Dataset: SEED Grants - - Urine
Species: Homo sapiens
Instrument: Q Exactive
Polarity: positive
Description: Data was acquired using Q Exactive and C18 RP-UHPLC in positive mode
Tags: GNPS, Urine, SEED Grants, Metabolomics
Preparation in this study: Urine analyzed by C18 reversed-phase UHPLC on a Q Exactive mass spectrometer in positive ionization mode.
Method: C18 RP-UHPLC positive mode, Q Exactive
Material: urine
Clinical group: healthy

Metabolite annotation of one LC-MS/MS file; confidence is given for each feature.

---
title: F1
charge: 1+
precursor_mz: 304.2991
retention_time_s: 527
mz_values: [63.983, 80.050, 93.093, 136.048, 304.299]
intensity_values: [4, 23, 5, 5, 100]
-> Ion formula C21H38N+; adduct and structure open. Likely class: Pyridines and derivatives.
Assigned peaks: 80.050: C5H6N+ | 304.299: C21H38N+ (precursor)

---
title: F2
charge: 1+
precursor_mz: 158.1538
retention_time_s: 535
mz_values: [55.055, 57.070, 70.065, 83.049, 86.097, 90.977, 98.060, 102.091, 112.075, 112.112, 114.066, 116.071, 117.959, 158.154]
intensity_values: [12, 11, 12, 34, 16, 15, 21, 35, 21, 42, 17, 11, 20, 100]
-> Ion C9H20NO+, likely [M+H]+ of C9H19NO; structure open.
Assigned peaks: 55.055: C4H7+ (loss of C5H13NO) | 57.070: C4H9+ (loss of C5H11NO) | 70.065: C4H8N+ (loss of C5H12O) | 83.049: C5H7O+ (loss of C4H13N) | 86.097: C5H12N+ (loss of C4H8O) | 102.091: C5H12NO+ (loss of C4H8) | 112.112: C7H14N+ (loss of C2H6O) | 158.154: C9H20NO+ (precursor)

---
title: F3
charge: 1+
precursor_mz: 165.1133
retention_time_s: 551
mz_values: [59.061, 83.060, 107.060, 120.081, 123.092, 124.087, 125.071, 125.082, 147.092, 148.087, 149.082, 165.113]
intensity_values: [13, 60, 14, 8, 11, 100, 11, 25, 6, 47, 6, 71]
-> Ion formula C8H13N4+; adduct and structure open.
Assigned peaks: 59.061: C2H7N2+ (loss of C6H6N2) | 83.060: C4H7N2+ (loss of C4H6N2) | 107.060: C6H7N2+ (loss of C2H6N2) | 123.092: C7H11N2+ (loss of CH2N2) | 124.087: C6H10N3+ (loss of C2H3N) | 125.082: C5H9N4+ (loss of C3H4) | 148.087: C8H10N3+ (loss of NH3) | 149.082: C7H9N4+ (loss of CH4) | 165.113: C8H13N4+ (precursor)
